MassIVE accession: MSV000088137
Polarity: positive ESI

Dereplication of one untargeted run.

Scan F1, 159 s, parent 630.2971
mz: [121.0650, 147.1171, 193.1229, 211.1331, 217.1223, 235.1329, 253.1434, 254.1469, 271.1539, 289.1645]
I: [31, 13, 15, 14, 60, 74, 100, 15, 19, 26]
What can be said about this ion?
Ion C26H48NO16+, likely [M+NH4]+ of C26H44O16; structure open.
Peak formulas, by exact mass: m/z 289.1645 C14H25O6+ | m/z 271.1539 C14H23O5+ | m/z 253.1434 C14H21O4+ | m/z 235.1329 C14H19O3+ | m/z 217.1223 C14H17O2+ | m/z 211.1331 C12H19O3+ | m/z 193.1229 C12H17O2+ | m/z 147.1171 C11H15+ | m/z 121.0650 C8H9O+
Possible structures for C26H44O16 [M+NH4]+ (probability): CC(CC=CCC(C)C(CC(=O)O)OC1OC(CO)C(O)C(O)C1O)C(CC(=O)O)OC1OC(CO)C(O)C(O)C1O (0.17) | other (0.83)

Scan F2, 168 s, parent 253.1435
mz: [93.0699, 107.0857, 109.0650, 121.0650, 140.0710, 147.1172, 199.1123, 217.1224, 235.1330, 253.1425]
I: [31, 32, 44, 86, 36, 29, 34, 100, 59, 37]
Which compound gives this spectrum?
The ion is C14H21O4+. Another ion of the same compound would help confirm this.
Peak formulas, by exact mass: m/z 253.1425 C14H21O4+ precursor | m/z 235.1330 C14H19O3+ (loss of H2O) | m/z 217.1224 C14H17O2+ (loss of 2 H2O) | m/z 199.1123 C14H15O+ (loss of 3 H2O) | m/z 147.1172 C11H15+ | m/z 121.0650 C8H9O+ | m/z 109.0650 C7H9O+ | m/z 107.0857 C8H11+ | m/z 93.0699 C7H9+

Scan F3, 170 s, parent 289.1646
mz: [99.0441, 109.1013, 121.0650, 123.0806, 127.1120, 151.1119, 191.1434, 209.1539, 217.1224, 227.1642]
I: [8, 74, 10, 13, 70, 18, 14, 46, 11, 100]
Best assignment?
Ion C14H25O6+, likely [M+H]+ of C14H24O6; structure open.
Peak formulas, by exact mass: m/z 227.1642 C13H23O3+ (loss of CH2O3) | m/z 217.1224 C14H17O2+ (loss of H8O4) | m/z 209.1539 C13H21O2+ (loss of CH4O4) | m/z 191.1434 C13H19O+ (loss of CH6O5) | m/z 151.1119 C10H15O+ | m/z 127.1120 C8H15O+ | m/z 123.0806 C8H11O+ | m/z 121.0650 C8H9O+ | m/z 109.1013 C8H13+ | m/z 99.0441 C5H7O2+
Possible structures for C14H24O6 [M+H]+ (probability): 3,10-dihydroxy-4,9-dimethyldodec-6-enedioic acid, CC(CC=CCC(C)C(O)CC(=O)O)C(O)CC(=O)O (0.20) | other (0.80)

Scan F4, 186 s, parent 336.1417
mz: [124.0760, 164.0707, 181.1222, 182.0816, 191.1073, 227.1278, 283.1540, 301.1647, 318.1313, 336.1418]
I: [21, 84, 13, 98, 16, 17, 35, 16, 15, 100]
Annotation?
The ion is C15H23NNaO6+. Another ion of the same compound would help confirm this.
Peak formulas, by exact mass: m/z 336.1418 C15H23NNaO6+ precursor | m/z 318.1313 C15H21NNaO5+ (loss of H2O) | m/z 283.1540 C15H23O5+ (loss of NNaO) | m/z 227.1278 C12H19O4+ | m/z 191.1073 C12H15O2+ | m/z 182.0816 C9H12NO3+ | m/z 181.1222 C11H17O2+ | m/z 164.0707 C9H10NO2+ | m/z 124.0760 C7H10NO+

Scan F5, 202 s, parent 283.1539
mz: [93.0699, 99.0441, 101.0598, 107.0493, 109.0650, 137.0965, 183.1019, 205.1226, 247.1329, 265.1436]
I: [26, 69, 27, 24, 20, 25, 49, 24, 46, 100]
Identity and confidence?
The ion is C15H23O5+.
Peak formulas, by exact mass: m/z 265.1436 C15H21O4+ (loss of H2O) | m/z 247.1329 C15H19O3+ (loss of 2 H2O) | m/z 205.1226 C13H17O2+ (loss of C2H6O3) | m/z 183.1019 C10H15O3+ | m/z 137.0965 C9H13O+ | m/z 109.0650 C7H9O+ | m/z 107.0493 C7H7O+ | m/z 101.0598 C5H9O2+ | m/z 99.0441 C5H7O2+ | m/z 93.0699 C7H9+

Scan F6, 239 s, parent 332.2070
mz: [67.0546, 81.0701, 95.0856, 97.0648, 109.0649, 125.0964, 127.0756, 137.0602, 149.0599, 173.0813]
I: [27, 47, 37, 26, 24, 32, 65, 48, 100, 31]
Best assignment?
Ion C16H30NO6+, likely [M+NH4]+ of C16H26O6; structure open.
Peak formulas, by exact mass: m/z 173.0813 C8H13O4+ | m/z 149.0599 C9H9O2+ | m/z 137.0602 C8H9O2+ | m/z 127.0756 C7H11O2+ | m/z 125.0964 C8H13O+ | m/z 109.0649 C7H9O+ | m/z 97.0648 C6H9O+ | m/z 95.0856 C7H11+ | m/z 81.0701 C6H9+ | m/z 67.0546 C5H7+

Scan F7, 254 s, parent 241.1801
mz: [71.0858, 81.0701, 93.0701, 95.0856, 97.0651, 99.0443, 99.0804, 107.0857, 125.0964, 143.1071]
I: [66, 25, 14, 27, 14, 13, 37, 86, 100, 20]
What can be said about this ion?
Ion C14H25O3+, likely [M+H]+ of C14H24O3; structure open.
Peak formulas, by exact mass: m/z 143.1071 C8H15O2+ (loss of C6H10O) | m/z 125.0964 C8H13O+ | m/z 107.0857 C8H11+ | m/z 99.0804 C6H11O+ | m/z 99.0443 C5H7O2+ | m/z 97.0651 C6H9O+ | m/z 95.0856 C7H11+ | m/z 93.0701 C7H9+ | m/z 81.0701 C6H9+ | m/z 71.0858 C5H11+

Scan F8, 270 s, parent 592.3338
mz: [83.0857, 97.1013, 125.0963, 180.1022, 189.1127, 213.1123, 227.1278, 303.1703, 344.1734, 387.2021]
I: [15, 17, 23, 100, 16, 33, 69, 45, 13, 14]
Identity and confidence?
The ion is C28H50NO12+.
Peak formulas, by exact mass: m/z 387.2021 C19H31O8+ | m/z 227.1278 C12H19O4+ | m/z 213.1123 C11H17O4+ | m/z 189.1127 C9H17O4+ | m/z 180.1022 C10H14NO2+ | m/z 125.0963 C8H13O+ | m/z 97.1013 C7H13+ | m/z 83.0857 C6H11+

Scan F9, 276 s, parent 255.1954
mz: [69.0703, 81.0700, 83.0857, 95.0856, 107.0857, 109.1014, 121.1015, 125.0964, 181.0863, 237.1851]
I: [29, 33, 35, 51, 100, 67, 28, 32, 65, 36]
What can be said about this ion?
Ion C15H27O3+, likely [M+H]+ of C15H26O3; structure open.
Peak formulas, by exact mass: m/z 237.1851 C15H25O2+ (loss of H2O) | m/z 125.0964 C8H13O+ | m/z 121.1015 C9H13+ | m/z 109.1014 C8H13+ | m/z 107.0857 C8H11+ | m/z 95.0856 C7H11+ | m/z 83.0857 C6H11+ | m/z 81.0700 C6H9+ | m/z 69.0703 C5H9+

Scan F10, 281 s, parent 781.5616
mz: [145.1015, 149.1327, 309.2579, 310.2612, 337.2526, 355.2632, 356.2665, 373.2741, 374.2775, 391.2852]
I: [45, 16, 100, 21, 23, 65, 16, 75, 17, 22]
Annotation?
The ion is C48H77O8+. Class: Steroids and steroid derivatives.
Peak formulas, by exact mass: m/z 391.2852 C24H39O4+ | m/z 373.2741 C24H37O3+ | m/z 355.2632 C24H35O2+ | m/z 337.2526 C24H33O+ | m/z 309.2579 C23H33+ | m/z 149.1327 C11H17+ | m/z 145.1015 C11H13+

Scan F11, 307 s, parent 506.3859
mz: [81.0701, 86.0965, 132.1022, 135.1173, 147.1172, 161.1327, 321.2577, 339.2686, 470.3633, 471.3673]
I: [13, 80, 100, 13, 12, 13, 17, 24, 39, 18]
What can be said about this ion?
Formula C30H51NO5, ion [M+H]+. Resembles Ile-CDCA (CCC(C)C(NC(=O)CCC(C)C1CCC2C3C(O)CC4CC(O)CCC4(C)C3CCC12C)C(=O)O) but not peak for peak; possibly an isomer. The isomer Leucine conjugated chenodeoxycholic acid (CC(C)CC(NC(=O)CCC(C)C1CCC2C3C(O)CC4CC(O)CCC4(C)C3CCC12C)C(=O)O) fits about as well.
Peak formulas, by exact mass: m/z 470.3633 C30H48NO3+ (loss of 2 H2O) | m/z 161.1327 C12H17+ | m/z 147.1172 C11H15+ | m/z 135.1173 C10H15+ | m/z 132.1022 C6H14NO2+ | m/z 86.0965 C5H12N+ | m/z 81.0701 C6H9+

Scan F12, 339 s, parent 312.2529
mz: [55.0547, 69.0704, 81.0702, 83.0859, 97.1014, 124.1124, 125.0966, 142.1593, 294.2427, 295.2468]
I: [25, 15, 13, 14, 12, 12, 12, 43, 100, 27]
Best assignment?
The ion is C18H34NO3+.
Peak formulas, by exact mass: m/z 294.2427 C18H32NO2+ (loss of H2O) | m/z 142.1593 C9H20N+ | m/z 125.0966 C8H13O+ | m/z 124.1124 C8H14N+ | m/z 97.1014 C7H13+ | m/z 83.0859 C6H11+ | m/z 81.0702 C6H9+ | m/z 69.0704 C5H9+ | m/z 55.0547 C4H7+

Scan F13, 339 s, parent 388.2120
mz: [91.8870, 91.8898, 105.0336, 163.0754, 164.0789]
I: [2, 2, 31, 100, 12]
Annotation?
Ion C22H30NO5+, likely [M+NH4]+ of C22H26O5; structure open.
Peak formulas, by exact mass: m/z 163.0754 C10H11O2+ | m/z 105.0336 C7H5O+

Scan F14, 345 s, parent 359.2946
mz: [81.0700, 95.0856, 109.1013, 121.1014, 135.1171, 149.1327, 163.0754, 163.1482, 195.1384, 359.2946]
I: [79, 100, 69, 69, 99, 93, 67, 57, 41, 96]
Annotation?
The ion is C24H39O2+.
Peak formulas, by exact mass: m/z 359.2946 C24H39O2+ precursor | m/z 195.1384 C12H19O2+ | m/z 163.1482 C12H19+ | m/z 163.0754 C10H11O2+ | m/z 149.1327 C11H17+ | m/z 135.1171 C10H15+ | m/z 121.1014 C9H13+ | m/z 109.1013 C8H13+ | m/z 95.0856 C7H11+ | m/z 81.0700 C6H9+

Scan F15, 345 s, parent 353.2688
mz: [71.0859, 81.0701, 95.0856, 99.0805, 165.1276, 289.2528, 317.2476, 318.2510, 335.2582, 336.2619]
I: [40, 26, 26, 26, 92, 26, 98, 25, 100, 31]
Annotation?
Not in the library, but it fragments like FA 18:2;O offset by +56.0262 = +C3H4O. (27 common, 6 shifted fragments) So [M+H]+ of C21H36O4. Treat the relationship as a lead only.
Peak formulas, by exact mass: m/z 335.2582 C21H35O3+ (loss of H2O) | m/z 317.2476 C21H33O2+ (loss of 2 H2O) | m/z 289.2528 C20H33O+ (loss of CH2O2 + H2O) | m/z 165.1276 C11H17O+ | m/z 99.0805 C6H11O+ | m/z 95.0856 C7H11+ | m/z 81.0701 C6H9+ | m/z 71.0859 C5H11+

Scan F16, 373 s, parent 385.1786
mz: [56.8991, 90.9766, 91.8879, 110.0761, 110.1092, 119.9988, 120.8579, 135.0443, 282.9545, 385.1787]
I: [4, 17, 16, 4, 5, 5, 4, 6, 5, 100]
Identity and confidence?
Unknown.

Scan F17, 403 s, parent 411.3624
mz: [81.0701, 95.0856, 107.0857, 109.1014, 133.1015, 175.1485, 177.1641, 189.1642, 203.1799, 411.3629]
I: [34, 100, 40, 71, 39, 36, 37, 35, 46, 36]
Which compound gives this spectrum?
Level 3: related to the [M+H-H2O]+ ion of Ursolic acid, CC1CCC2(C(=O)O)CCC3(C)C(=CCC4C5(C)CCC(O)C(C)(C)C5CCC43C)C2C1C, with -CO (-27.9949 Da). 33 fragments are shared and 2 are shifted. Ion formula C29H47O+. The link is tentative.
Peak formulas, by exact mass: m/z 411.3629 C29H47O+ precursor | m/z 203.1799 C15H23+ | m/z 189.1642 C14H21+ | m/z 177.1641 C13H21+ | m/z 175.1485 C13H19+ | m/z 133.1015 C10H13+ | m/z 109.1014 C8H13+ | m/z 107.0857 C8H11+ | m/z 95.0856 C7H11+ | m/z 81.0701 C6H9+
